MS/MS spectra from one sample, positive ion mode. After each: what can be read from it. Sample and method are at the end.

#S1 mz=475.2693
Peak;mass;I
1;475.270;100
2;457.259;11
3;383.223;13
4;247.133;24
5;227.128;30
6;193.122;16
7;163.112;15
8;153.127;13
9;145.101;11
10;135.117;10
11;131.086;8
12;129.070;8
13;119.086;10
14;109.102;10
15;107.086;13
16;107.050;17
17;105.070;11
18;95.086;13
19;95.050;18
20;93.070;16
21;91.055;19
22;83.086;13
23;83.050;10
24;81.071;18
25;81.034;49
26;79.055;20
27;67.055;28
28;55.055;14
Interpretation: Composition C27H39O7+; not identified further. Energy setting: 27.5.
Peak formulas, by exact mass: 475.270 precursor; 457.259 C27H37O6+ (H2O lost); 383.223 C24H31O4+ (C3H8O3 lost); 247.133 C15H19O3+; 227.128 C12H19O4+; 193.122 C12H17O2+; 163.112 C11H15O+; 153.127 C10H17O+; 145.101 C11H13+; 135.117 C10H15+; 131.086 C10H11+; 129.070 C10H9+; 119.086 C9H11+; 109.102 C8H13+; 107.086 C8H11+; 107.050 C7H7O+; 105.070 C8H9+; 95.086 C7H11+; 95.050 C6H7O+; 93.070 C7H9+; 91.055 C7H7+; 83.086 C6H11+; 83.050 C5H7O+; 81.071 C6H9+; 81.034 C5H5O+; 79.055 C6H7+; 67.055 C5H7+; 55.055 C4H7+

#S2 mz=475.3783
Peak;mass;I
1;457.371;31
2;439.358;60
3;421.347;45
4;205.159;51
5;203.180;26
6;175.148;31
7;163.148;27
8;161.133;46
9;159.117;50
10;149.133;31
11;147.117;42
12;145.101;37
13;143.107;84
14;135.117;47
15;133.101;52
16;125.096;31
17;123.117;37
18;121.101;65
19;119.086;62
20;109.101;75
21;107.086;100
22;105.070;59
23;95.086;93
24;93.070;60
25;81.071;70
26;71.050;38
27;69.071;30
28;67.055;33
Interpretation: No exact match. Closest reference: Panaxatriol, CC1(C)CCCC(C)(C2CCC3(C)C2C(O)CC2C4(C)CCC(O)C(C)(C)C4C(O)CC23C)O1 ([M+H-H2O]+ 459.3833), shifted by +15.9949 (+O). That gives C30H51O4+. Probably an extra oxygen (hydroxylated or oxidized form); the site is not known. The link is tentative. Energy setting: 27.5.
Peak formulas, by exact mass: 439.358 C30H47O2+ (2 H2O lost); 421.347 C30H45O+ (3 H2O lost); 205.159 C14H21O+; 203.180 C15H23+; 175.148 C13H19+; 163.148 C12H19+; 161.133 C12H17+; 159.117 C12H15+; 149.133 C11H17+; 147.117 C11H15+; 145.101 C11H13+; 143.107 C8H15O2+; 135.117 C10H15+; 133.101 C10H13+; 125.096 C8H13O+; 123.117 C9H15+; 121.101 C9H13+; 119.086 C9H11+; 109.101 C8H13+; 107.086 C8H11+; 105.070 C8H9+; 95.086 C7H11+; 93.070 C7H9+; 81.071 C6H9+; 69.071 C5H9+; 67.055 C5H7+

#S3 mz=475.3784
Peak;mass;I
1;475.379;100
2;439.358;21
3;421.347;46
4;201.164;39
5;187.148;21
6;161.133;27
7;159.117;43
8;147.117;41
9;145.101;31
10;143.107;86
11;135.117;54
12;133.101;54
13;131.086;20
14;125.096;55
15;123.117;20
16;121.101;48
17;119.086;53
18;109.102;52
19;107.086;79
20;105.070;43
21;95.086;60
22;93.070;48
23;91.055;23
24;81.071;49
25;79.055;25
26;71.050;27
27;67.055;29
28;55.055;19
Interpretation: Level 3: related to the [M+H-H2O]+ ion of Panaxatriol, CC1(C)CCCC(C)(C2CCC3(C)C2C(O)CC2C4(C)CCC(O)C(C)(C)C4C(O)CC23C)O1, with +O (+15.9949 Da). That gives C30H51O4+. Probably an extra oxygen (hydroxylated or oxidized form); the site is not known. Treat the relationship as a lead only. Energy setting: 27.5.
Peak formulas, by exact mass: 475.379 precursor; 439.358 C30H47O2+ (2 H2O lost); 421.347 C30H45O+ (3 H2O lost); 201.164 C15H21+; 187.148 C14H19+; 161.133 C12H17+; 159.117 C12H15+; 147.117 C11H15+; 145.101 C11H13+; 143.107 C8H15O2+; 135.117 C10H15+; 133.101 C10H13+; 131.086 C10H11+; 125.096 C8H13O+; 123.117 C9H15+; 121.101 C9H13+; 119.086 C9H11+; 109.102 C8H13+; 107.086 C8H11+; 105.070 C8H9+; 95.086 C7H11+; 93.070 C7H9+; 91.055 C7H7+; 81.071 C6H9+; 79.055 C6H7+; 67.055 C5H7+

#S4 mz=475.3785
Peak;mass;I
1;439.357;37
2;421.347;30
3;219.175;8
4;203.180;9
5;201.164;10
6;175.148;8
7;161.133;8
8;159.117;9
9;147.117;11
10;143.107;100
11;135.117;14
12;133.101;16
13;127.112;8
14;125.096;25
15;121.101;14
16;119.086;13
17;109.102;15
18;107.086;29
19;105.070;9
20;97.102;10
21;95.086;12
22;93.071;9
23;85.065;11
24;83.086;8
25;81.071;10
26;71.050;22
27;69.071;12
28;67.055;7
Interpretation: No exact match. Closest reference: Cycloastragenol, CC(C)(O)C1CCC(C)(C2C(O)CC3(C)C4CC(O)C5C(C)(C)C(O)CCC56CC46CCC23C)O1 ([M+H-H2O]+ 473.3625), shifted by +2.0157 (+H2). Ion formula C30H51O4+. Likely change: two more hydrogens (a reduced form). Treat the relationship as a lead only. Energy setting: 27.5.
Peak formulas, by exact mass: 439.357 C30H47O2+ (2 H2O lost); 421.347 C30H45O+ (3 H2O lost); 201.164 C15H21+; 175.148 C13H19+; 161.133 C12H17+; 159.117 C12H15+; 147.117 C11H15+; 143.107 C8H15O2+; 135.117 C10H15+; 133.101 C10H13+; 127.112 C8H15O+; 125.096 C8H13O+; 121.101 C9H13+; 119.086 C9H11+; 109.102 C8H13+; 107.086 C8H11+; 105.070 C8H9+; 97.102 C7H13+; 95.086 C7H11+; 93.071 C7H9+; 85.065 C5H9O+; 83.086 C6H11+; 81.071 C6H9+; 71.050 C4H7O+; 69.071 C5H9+; 67.055 C5H7+

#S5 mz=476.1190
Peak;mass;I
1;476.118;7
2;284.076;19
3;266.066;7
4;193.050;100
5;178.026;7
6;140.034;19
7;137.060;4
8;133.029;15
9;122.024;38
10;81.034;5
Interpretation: Precursor ion composition C22H22NO11+; no structure assigned. Energy setting: 27.5.
Peak formulas, by exact mass: 476.118 precursor; 284.076 C12H14NO7+; 266.066 C12H12NO6+; 193.050 C10H9O4+; 137.060 C8H9O2+; 133.029 C8H5O2+; 81.034 C5H5O+

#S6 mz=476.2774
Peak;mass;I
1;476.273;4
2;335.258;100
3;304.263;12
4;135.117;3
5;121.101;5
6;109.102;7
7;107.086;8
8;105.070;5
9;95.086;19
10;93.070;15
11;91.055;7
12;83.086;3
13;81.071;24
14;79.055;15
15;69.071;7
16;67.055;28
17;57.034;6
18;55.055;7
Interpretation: Level 3: LPE 18:3 | C23H42NO7P | [M+H]+. The chain is known only by its carbons and double bonds. Energy setting: 27.5.
Peak formulas, by exact mass: 476.273 precursor; 335.258 C21H35O3+; 304.263 C20H34NO+; 121.101 C9H13+; 109.102 C8H13+; 107.086 C8H11+; 105.070 C8H9+; 95.086 C7H11+; 93.070 C7H9+; 91.055 C7H7+; 81.071 C6H9+; 79.055 C6H7+; 69.071 C5H9+; 67.055 C5H7+; 57.034 C3H5O+; 55.055 C4H7+

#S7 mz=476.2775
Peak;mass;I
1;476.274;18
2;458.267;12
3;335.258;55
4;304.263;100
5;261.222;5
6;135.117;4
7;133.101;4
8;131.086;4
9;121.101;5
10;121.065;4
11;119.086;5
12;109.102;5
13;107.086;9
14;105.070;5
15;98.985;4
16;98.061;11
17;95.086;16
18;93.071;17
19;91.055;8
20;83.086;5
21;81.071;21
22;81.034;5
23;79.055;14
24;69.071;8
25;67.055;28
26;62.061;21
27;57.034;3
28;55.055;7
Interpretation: lysophosphatidylethanolamine; LPE 18:3; C23H42NO7P; [M+H]+. Double-bond position and branching are not determined. Energy setting: 27.5.
Peak formulas, by exact mass: 476.274 precursor; 458.267 C23H41NO6P+ (H2O lost); 335.258 C21H35O3+; 304.263 C20H34NO+; 261.222 C18H29O+; 121.101 C9H13+; 119.086 C9H11+; 109.102 C8H13+; 107.086 C8H11+; 105.070 C8H9+; 98.061 C5H8NO+; 95.086 C7H11+; 93.071 C7H9+; 91.055 C7H7+; 83.086 C6H11+; 81.071 C6H9+; 81.034 C5H5O+; 79.055 C6H7+; 69.071 C5H9+; 67.055 C5H7+; 62.061 C2H8NO+; 55.055 C4H7+

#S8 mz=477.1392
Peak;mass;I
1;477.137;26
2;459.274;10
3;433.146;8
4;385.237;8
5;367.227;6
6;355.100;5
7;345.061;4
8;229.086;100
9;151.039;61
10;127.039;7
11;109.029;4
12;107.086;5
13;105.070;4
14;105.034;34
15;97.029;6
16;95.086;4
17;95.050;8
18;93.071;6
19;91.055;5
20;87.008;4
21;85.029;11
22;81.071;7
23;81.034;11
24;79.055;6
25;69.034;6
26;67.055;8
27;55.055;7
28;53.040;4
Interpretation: C23H25O11+; most likely C23H24O11 as [M+H]+. No structure assigned. Energy setting: 27.5.
Peak formulas, by exact mass: 477.137 precursor; 345.061 C17H13O8+; 229.086 C14H13O3+; 151.039 C8H7O3+; 127.039 C6H7O3+; 109.029 C6H5O2+; 107.086 C8H11+; 105.070 C8H9+; 105.034 C7H5O+; 97.029 C5H5O2+; 95.050 C6H7O+; 93.071 C7H9+; 91.055 C7H7+; 87.008 C3H3O3+; 85.029 C4H5O2+; 81.071 C6H9+; 81.034 C5H5O+; 79.055 C6H7+; 69.034 C4H5O+; 67.055 C5H7+; 55.055 C4H7+

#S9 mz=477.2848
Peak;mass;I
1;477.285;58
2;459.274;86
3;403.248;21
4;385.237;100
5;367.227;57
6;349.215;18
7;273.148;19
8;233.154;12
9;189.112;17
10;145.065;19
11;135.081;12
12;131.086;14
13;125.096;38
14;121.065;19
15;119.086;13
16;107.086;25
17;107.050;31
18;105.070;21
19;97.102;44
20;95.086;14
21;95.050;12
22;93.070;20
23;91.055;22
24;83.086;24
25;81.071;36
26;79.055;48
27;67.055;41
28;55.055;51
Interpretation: Composition C27H41O7+; not identified further. Energy setting: 27.5.
Peak formulas, by exact mass: 477.285 precursor; 459.274 C27H39O6+ (H2O lost); 403.248 C24H35O5+ (C3H6O2 lost); 385.237 C24H33O4+ (C3H8O3 lost); 367.227 C24H31O3+; 273.148 C17H21O3+; 233.154 C15H21O2+; 189.112 C9H17O4+; 145.065 C10H9O+; 135.081 C9H11O+; 131.086 C10H11+; 125.096 C8H13O+; 121.065 C8H9O+; 119.086 C9H11+; 107.086 C8H11+; 107.050 C7H7O+; 105.070 C8H9+; 97.102 C7H13+; 95.086 C7H11+; 95.050 C6H7O+; 93.070 C7H9+; 91.055 C7H7+; 83.086 C6H11+; 81.071 C6H9+; 79.055 C6H7+; 67.055 C5H7+; 55.055 C4H7+

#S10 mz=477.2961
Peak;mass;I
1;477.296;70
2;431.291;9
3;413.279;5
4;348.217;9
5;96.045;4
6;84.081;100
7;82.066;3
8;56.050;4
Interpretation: Composition C26H41N2O6+; not identified further. Energy setting: 27.5.
Peak formulas, by exact mass: 477.296 precursor; 431.291 C25H39N2O4+ (CH2O2 lost); 348.217 C20H30NO4+; 84.081 C5H10N+; 56.050 C3H6N+

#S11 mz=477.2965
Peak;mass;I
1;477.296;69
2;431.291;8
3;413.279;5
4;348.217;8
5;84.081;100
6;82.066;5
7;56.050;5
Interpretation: Composition C26H41N2O6+; not identified further. Energy setting: 27.5.
Peak formulas, by exact mass: 477.296 precursor; 431.291 C25H39N2O4+ (CH2O2 lost); 413.279 C25H37N2O3+ (CH2O2 + H2O lost); 348.217 C20H30NO4+; 84.081 C5H10N+; 82.066 C5H8N+; 56.050 C3H6N+

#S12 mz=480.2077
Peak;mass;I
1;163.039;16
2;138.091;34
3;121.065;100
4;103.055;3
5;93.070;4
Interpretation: Tentative composition C20H34NO12+. Energy setting: 27.5.
Peak formulas, by exact mass: 163.039 C9H7O3+; 138.091 C8H12NO+; 121.065 C8H9O+; 93.070 C7H9+

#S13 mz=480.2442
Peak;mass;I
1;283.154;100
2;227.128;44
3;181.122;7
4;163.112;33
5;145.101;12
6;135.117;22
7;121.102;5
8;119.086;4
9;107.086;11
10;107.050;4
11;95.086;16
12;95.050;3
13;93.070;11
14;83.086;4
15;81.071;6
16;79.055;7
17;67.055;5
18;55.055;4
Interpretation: C21H38NO11+; most likely C21H34O11 as [M+NH4]+. No structure assigned. Energy setting: 27.5.
Peak formulas, by exact mass: 283.154 C15H23O5+; 227.128 C12H19O4+; 181.122 C11H17O2+; 163.112 C11H15O+; 145.101 C11H13+; 135.117 C10H15+; 121.102 C9H13+; 107.086 C8H11+; 107.050 C7H7O+; 95.086 C7H11+; 93.070 C7H9+; 81.071 C6H9+; 79.055 C6H7+; 67.055 C5H7+

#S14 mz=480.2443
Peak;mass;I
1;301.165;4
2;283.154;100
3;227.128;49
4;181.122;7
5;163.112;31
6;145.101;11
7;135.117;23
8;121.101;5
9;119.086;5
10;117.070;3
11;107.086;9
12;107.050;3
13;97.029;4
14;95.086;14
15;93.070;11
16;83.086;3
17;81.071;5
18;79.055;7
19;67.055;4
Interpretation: C21H38NO11+; most likely C21H34O11 as [M+NH4]+. No structure assigned. Energy setting: 27.5.
Peak formulas, by exact mass: 301.165 C15H25O6+; 283.154 C15H23O5+; 227.128 C12H19O4+; 181.122 C11H17O2+; 163.112 C11H15O+; 145.101 C11H13+; 135.117 C10H15+; 121.101 C9H13+; 119.086 C9H11+; 107.086 C8H11+; 95.086 C7H11+; 93.070 C7H9+; 81.071 C6H9+; 79.055 C6H7+; 67.055 C5H7+

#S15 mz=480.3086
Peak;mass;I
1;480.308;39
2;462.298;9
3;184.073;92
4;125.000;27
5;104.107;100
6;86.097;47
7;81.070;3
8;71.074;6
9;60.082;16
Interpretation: lysophosphatidylcholine; LPC 15:1; C23H46NO7P; [M+H]+. The chain is known only by its carbons and double bonds. Energy setting: 27.5.
Peak formulas, by exact mass: 480.308 precursor; 462.298 C23H45NO6P+ (H2O lost); 184.073 C5H15NO4P+; 125.000 C2H6O4P+; 104.107 C5H14NO+; 86.097 C5H12N+; 60.082 C3H10N+

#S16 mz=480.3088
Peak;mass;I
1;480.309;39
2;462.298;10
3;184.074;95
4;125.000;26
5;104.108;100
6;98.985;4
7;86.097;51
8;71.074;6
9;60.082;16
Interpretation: lysophosphatidylcholine; LPC 15:1; C23H46NO7P; [M+H]+. Energy setting: 27.5.
Peak formulas, by exact mass: 480.309 precursor; 462.298 C23H45NO6P+ (H2O lost); 184.074 C5H15NO4P+; 125.000 C2H6O4P+; 104.108 C5H14NO+; 86.097 C5H12N+; 60.082 C3H10N+

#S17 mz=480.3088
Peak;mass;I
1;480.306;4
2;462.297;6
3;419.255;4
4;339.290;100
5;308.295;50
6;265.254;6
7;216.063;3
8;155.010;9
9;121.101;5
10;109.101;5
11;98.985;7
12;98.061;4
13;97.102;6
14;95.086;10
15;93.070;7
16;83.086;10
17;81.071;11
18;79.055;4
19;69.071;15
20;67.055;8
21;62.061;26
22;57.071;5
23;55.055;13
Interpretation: Level 3: LPE 18:1 | C23H46NO7P | [M+H]+. Double-bond position and branching are not determined. Energy setting: 27.5.
Peak formulas, by exact mass: 480.306 precursor; 419.255 C21H40O6P+ (C2H7NO lost); 339.290 C21H39O3+; 308.295 C20H38NO+; 265.254 C18H33O+; 155.010 C3H8O5P+; 121.101 C9H13+; 109.101 C8H13+; 98.985 H4O4P+; 97.102 C7H13+; 95.086 C7H11+; 93.070 C7H9+; 83.086 C6H11+; 81.071 C6H9+; 79.055 C6H7+; 69.071 C5H9+; 67.055 C5H7+; 62.061 C2H8NO+; 57.071 C4H9+; 55.055 C4H7+

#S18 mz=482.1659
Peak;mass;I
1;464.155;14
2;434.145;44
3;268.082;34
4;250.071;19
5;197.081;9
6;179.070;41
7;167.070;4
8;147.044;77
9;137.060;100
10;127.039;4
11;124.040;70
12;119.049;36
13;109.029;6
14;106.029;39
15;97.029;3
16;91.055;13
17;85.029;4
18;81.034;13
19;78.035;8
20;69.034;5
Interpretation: Composition C22H28NO11+; not identified further. Class: Organooxygen compounds. Energy setting: 27.5.
Peak formulas, by exact mass: 464.155 C22H26NO10+ (H2O lost); 434.145 C21H24NO9+ (CH4O2 lost); 268.082 C12H14NO6+; 250.071 C12H12NO5+; 197.081 C10H13O4+; 179.070 C10H11O3+; 147.044 C9H7O2+; 137.060 C8H9O2+; 127.039 C6H7O3+; 124.040 C6H6NO2+; 119.049 C8H7O+; 109.029 C6H5O2+; 106.029 C6H4NO+; 91.055 C7H7+; 81.034 C5H5O+; 78.035 C5H4N+; 69.034 C4H5O+

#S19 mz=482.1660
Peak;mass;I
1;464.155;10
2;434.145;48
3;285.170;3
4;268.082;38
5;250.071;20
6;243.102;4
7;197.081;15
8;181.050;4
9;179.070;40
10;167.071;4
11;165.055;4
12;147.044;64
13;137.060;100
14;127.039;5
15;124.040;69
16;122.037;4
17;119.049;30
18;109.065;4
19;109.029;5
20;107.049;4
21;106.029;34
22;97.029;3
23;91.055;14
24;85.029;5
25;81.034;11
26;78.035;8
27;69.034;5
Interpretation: Composition C22H28NO11+; not identified further. Class: Organooxygen compounds. Energy setting: 27.5.
Peak formulas, by exact mass: 464.155 C22H26NO10+ (H2O lost); 434.145 C21H24NO9+ (CH4O2 lost); 268.082 C12H14NO6+; 250.071 C12H12NO5+; 197.081 C10H13O4+; 179.070 C10H11O3+; 167.071 C9H11O3+; 147.044 C9H7O2+; 137.060 C8H9O2+; 127.039 C6H7O3+; 124.040 C6H6NO2+; 119.049 C8H7O+; 109.029 C6H5O2+; 107.049 C7H7O+; 106.029 C6H4NO+; 91.055 C7H7+; 85.029 C4H5O2+; 81.034 C5H5O+; 78.035 C5H4N+; 69.034 C4H5O+

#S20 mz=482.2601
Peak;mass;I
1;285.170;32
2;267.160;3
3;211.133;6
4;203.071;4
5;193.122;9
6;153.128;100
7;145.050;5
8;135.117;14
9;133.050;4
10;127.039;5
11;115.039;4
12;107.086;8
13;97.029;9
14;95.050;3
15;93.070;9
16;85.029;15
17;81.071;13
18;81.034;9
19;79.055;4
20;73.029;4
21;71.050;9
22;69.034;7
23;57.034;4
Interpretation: C21H40NO11+; most likely C21H36O11 as [M+NH4]+. No structure assigned. Energy setting: 27.5.
Peak formulas, by exact mass: 285.170 C15H25O5+; 211.133 C12H19O3+; 203.071 C12H11O3+; 193.122 C12H17O2+; 153.128 C10H17O+; 145.050 C6H9O4+; 135.117 C10H15+; 133.050 C5H9O4+; 127.039 C6H7O3+; 115.039 C5H7O3+; 107.086 C8H11+; 97.029 C5H5O2+; 93.070 C7H9+; 85.029 C4H5O2+; 81.071 C6H9+; 81.034 C5H5O+; 79.055 C6H7+; 71.050 C4H7O+; 69.034 C4H5O+; 57.034 C3H5O+

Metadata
Species named by the depositors: Coffea arabica
Instrument: Q Exactive
Data set: Reference metabolome of Coffea arabica, several tissues, redundant spectra removed
